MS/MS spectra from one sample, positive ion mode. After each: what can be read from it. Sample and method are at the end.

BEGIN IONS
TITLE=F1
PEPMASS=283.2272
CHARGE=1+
109.1014 999 C8H13+ (loss of C9H18O3)
265.2165 940 C17H29O2+ (loss of H2O)
95.0857 900 C7H11+ (loss of C10H20O3)
69.0703 862 C5H9+
123.1170 741 C9H15+ (loss of C8H16O3)
151.1483 581
149.1327 539 C11H17+ (loss of C6H14O3)
81.0702 519 C6H9+
83.0858 485 C6H11+
121.1013 450 C9H13+ (loss of C8H18O3)
123.0806 444
97.0650 331 C6H9O+ (loss of C11H22O2)
107.0857 298 C8H11+ (loss of C9H20O3)
85.0650 274 C5H9O+ (loss of C12H22O2)
119.0857 273 C9H11+ (loss of C8H20O3)
97.1013 269 C7H13+ (loss of C10H18O3)
189.1640 267
125.0963 258 C8H13O+ (loss of C9H18O2)
END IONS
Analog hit: FA 16:1 | [M+H-H2O]+ | delta +46.0055 | +CH2O2. That gives C17H31O3+. The link is tentative. tR 4.7 min.

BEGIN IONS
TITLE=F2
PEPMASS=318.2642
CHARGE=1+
109.1014 999 C8H13+
95.0856 526 C7H11+
69.0703 522 C5H9+
123.1170 321 C9H15+ (loss of C8H21NO4)
83.0857 292 C6H11+
165.1641 265 C12H21+ (loss of C5H15NO4)
101.0598 224 C5H9O2+
81.0701 198 C6H9+
73.0651 171 C4H9O+
85.0650 167 C5H9O+
57.0704 143 C4H9+
97.0649 131 C6H9O+
115.0755 124 C6H11O2+
55.0548 123 C4H7+
123.0805 122
59.0496 110 C3H7O+
107.0703 98 C4H11O3+
67.0546 91 C5H7+
END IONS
Ion C17H36NO4+, likely [M+NH4]+ of C17H32O4; structure open. tR 4.7 min.

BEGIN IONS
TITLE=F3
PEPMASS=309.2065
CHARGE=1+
123.0806 999
121.1014 536 C9H13+ (loss of C9H16O4)
95.0856 309 C7H11+
97.0649 290 C6H9O+
251.1646 277 C15H23O3+ (loss of C3H6O)
111.0806 252 C7H11O+ (loss of C11H18O3)
159.1172 227 C12H15+ (loss of C6H14O4)
137.0963 227 C9H13O+ (loss of C9H16O3)
109.1014 224 C8H13+
139.1119 220 C9H15O+ (loss of C9H14O3)
113.0598 208 C6H9O2+ (loss of C12H20O2)
125.0962 197 C8H13O+ (loss of C10H16O3)
133.1014 181 C10H13+ (loss of C8H16O4)
163.1119 179 C11H15O+ (loss of C7H14O3)
119.0857 170 C9H11+ (loss of C9H18O4)
123.1170 157 C9H15+ (loss of C9H14O4)
293.2115 147
93.0700 140 C7H9+
END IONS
The ion is C18H29O4+. tR 4.8 min.

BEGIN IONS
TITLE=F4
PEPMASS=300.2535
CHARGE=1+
109.1013 999 C8H13+ (loss of C9H21NO3)
95.0857 566 C7H11+
265.2165 502 C17H29O2+ (loss of H2O + NH3)
123.1170 492 C9H15+ (loss of C8H19NO3)
83.0858 426 C6H11+
74.0968 372
121.1014 344 C9H13+ (loss of C8H21NO3)
282.2795 314
69.0703 313 C5H9+
149.1327 309 C11H17+ (loss of C6H17NO3)
135.1169 285 C10H15+ (loss of C7H19NO3)
81.0701 244 C6H9+
89.0598 225
107.0857 213 C8H11+ (loss of C9H23NO3)
119.0858 211 C9H11+ (loss of C8H23NO3)
127.1120 197 C8H15O+ (loss of C9H19NO2)
189.1643 176 C14H21+ (loss of C3H13NO3)
151.1485 176 C11H19+ (loss of C6H15NO3)
END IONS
The ion is C17H34NO3+. tR 4.8 min.

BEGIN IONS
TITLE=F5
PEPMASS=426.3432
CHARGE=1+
89.0599 999 C4H9O2+
123.0806 409
133.0861 400 C6H13O3+
71.0859 243 C5H11+
85.1014 213 C6H13+
57.0704 182 C4H9+
97.0649 155 C6H9O+
177.1121 114 C8H17O4+
95.0855 105 C7H11+
121.1013 104 C9H13+
99.0442 85 C5H7O2+
409.3175 83 C21H45O7+ (loss of NH3)
113.0598 80 C6H9O2+
137.0963 77 C9H13O+
74.0967 75
109.1014 75 C8H13+
73.0651 74 C4H9O+
155.1070 72 C9H15O2+
END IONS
Ion C21H48NO7+, likely [M+NH4]+ of C21H44O7; structure open. tR 4.9 min.
Ranked candidates for C21H44O7 [M+NH4]+: CCCCCCCCCOCCOCCOCCOCCOCCOCCO (0.26); other (0.74)

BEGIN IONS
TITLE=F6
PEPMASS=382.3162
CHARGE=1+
89.0599 999 C4H9O2+
133.0862 361 C6H13O3+
71.0859 302 C5H11+
57.0705 182 C4H9+
85.1013 177 C6H13+
145.0432 156
123.0808 145
365.2894 144 C19H41O6+ (loss of NH3)
90.9767 136
109.1014 118 C8H13+
239.1493 117 C10H23O6+ (loss of C9H21N)
137.0964 101 C9H13O+
123.0417 95
177.1121 89 C8H17O4+
107.0857 88 C8H11+
95.0856 84 C7H11+
121.1015 80 C9H13+
137.0576 77
END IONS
Ion C19H44NO6+, likely [M+NH4]+ of C19H40O6; structure open. Likely class: Organooxygen compounds. tR 4.9 min.
Ranked candidates for C19H40O6 [M+NH4]+: 3,6,9,12,15-Pentaoxatetracosan-1-ol, CCCCCCCCCOCCOCCOCCOCCOCCO (0.31); CC(C)CCCCCCOCCOCCOCCOCCOCCO (0.06); CCC(C)CCCCCOCCOCCOCCOCCOCCO (0.05); other (0.58)

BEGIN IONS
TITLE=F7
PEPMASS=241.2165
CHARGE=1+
109.1013 999 C8H13+ (loss of C7H16O2)
95.0857 839 C7H11+ (loss of C8H18O2)
69.0703 804 C5H9+ (loss of C10H20O2)
135.1170 441
123.1169 432 C9H15+ (loss of C6H14O2)
121.1013 430 C9H13+ (loss of C6H16O2)
159.9694 426
83.0858 384 C6H11+ (loss of C9H18O2)
57.0704 382 C4H9+ (loss of C11H20O2)
81.0701 341 C6H9+ (loss of C9H20O2)
71.0859 330 C5H11+ (loss of C10H18O2)
165.1638 324 C12H21+ (loss of C3H8O2)
163.1485 291 C12H19+ (loss of C3H10O2)
99.0806 275 C6H11O+ (loss of C9H18O)
131.9745 255
205.1953 254 C15H25+ (loss of 2 H2O)
107.0857 245 C8H11+ (loss of C7H18O2)
111.1171 240 C8H15+ (loss of C7H14O2)
END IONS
The ion is C15H29O2+. tR 4.9 min.

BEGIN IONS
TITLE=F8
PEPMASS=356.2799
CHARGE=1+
109.1014 999 C8H13+
321.2427 992 C20H33O3+ (loss of H2O + NH3)
95.0856 553 C7H11+
339.2533 492 C20H35O4+ (loss of NH3)
217.1952 467
123.1170 423 C9H15+
293.2480 407 C19H33O2+ (loss of CH5NO2)
121.1015 397 C9H13+
279.2325 366 C18H31O2+ (loss of C2H7NO2)
90.9768 359
275.2378 343 C19H31O+ (loss of CH7NO3)
123.0807 332
107.0857 328 C8H11+
220.9347 321
135.1169 302 C10H15+
149.1327 297 C11H17+
227.1286 289 C12H19O4+ (loss of C8H19N)
81.0702 287 C6H9+
END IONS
The ion is C20H38NO4+. tR 5.0 min.

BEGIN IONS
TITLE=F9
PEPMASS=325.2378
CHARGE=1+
109.1014 999 C8H13+
289.2166 894 C19H29O2+ (loss of 2 H2O)
121.1016 882 C9H13+
95.0856 871 C7H11+
151.1481 831 C11H19+ (loss of C8H14O4)
261.2219 779 C18H29O+ (loss of CH2O2 + H2O)
69.0703 652 C5H9+
137.0963 621 C9H13O+ (loss of C10H20O3)
209.1172 604 C12H17O3+ (loss of C7H16O)
307.2270 582 C19H31O3+ (loss of H2O)
123.1169 575 C9H15+
113.0600 563 C6H9O2+
81.0701 561 C6H9+
123.0805 538
57.0705 523 C4H9+
135.1170 516 C10H15+ (loss of C9H18O4)
59.0497 480 C3H7O+
107.0855 476 C8H11+
END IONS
The ion is C19H33O4+. tR 5.0 min.

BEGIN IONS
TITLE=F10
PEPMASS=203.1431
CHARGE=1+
203.1433 999 precursor
185.1328 834 C14H17+ (loss of H2O)
170.1094 511 C13H14+•
123.0806 354
169.0860 241
187.0966 222
141.0912 184
121.9663 163
109.0651 156 C7H9O+ (loss of C7H10)
151.0757 150
81.0700 144 C6H9+ (loss of C8H10O)
83.0494 124 C5H7O+ (loss of C9H12)
133.9749 120
91.8926 111
157.1015 105 C12H13+ (loss of C2H6O)
186.1364 96
161.1329 92 C12H17+ (loss of C2H2O)
167.1070 92
END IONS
The ion is C14H19O+. tR 5.0 min.

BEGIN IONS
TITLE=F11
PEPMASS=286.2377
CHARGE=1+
251.2009 999 C16H27O2+ (loss of H2O + NH3)
269.2114 529 C16H29O3+ (loss of NH3)
57.0705 364 C4H9+
133.1013 304 C10H13+ (loss of C6H19NO3)
233.1901 273 C16H25O+ (loss of 2 H2O + NH3)
109.1015 251 C8H13+ (loss of C8H19NO3)
123.1170 250 C9H15+ (loss of C7H17NO3)
95.0857 218 C7H11+ (loss of C9H21NO3)
81.0702 216 C6H9+
127.1120 215 C8H15O+ (loss of C8H17NO2)
252.2041 209
107.0858 203 C8H11+ (loss of C8H21NO3)
69.0703 190 C5H9+
83.0858 174 C6H11+
121.1013 164 C9H13+ (loss of C7H19NO3)
71.0495 163 C4H7O+
135.1169 155 C10H15+ (loss of C6H17NO3)
167.1436 137 C11H19O+ (loss of C5H13NO2)
END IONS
The ion is C16H32NO3+. tR 5.1 min.

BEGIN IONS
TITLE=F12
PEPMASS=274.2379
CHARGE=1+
123.1170 999 C9H15+ (loss of C6H17NO3)
83.0858 985 C6H11+ (loss of C9H21NO3)
81.0702 312 C6H9+ (loss of C9H23NO3)
55.0548 261 C4H7+
57.0704 203 C4H9+
88.0758 200
106.0864 194
109.1013 180 C8H13+ (loss of C7H19NO3)
95.0856 172 C7H11+ (loss of C8H21NO3)
99.0806 153 C6H11O+ (loss of C9H21NO2)
97.1012 151 C7H13+ (loss of C8H19NO3)
124.1205 139
75.0443 121 C3H7O2+ (loss of C12H25NO)
111.0806 110 C7H11O+ (loss of C8H21NO2)
121.1012 109 C9H13+ (loss of C6H19NO3)
69.0703 107 C5H9+
258.1856 107
256.2637 88
END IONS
The ion is C15H32NO3+. tR 5.2 min.

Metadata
MS platform: Q Exactive
Run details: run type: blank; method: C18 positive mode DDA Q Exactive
Project: Maternal Infant Mouse Antibiotics
Tags: antibiotics, milk
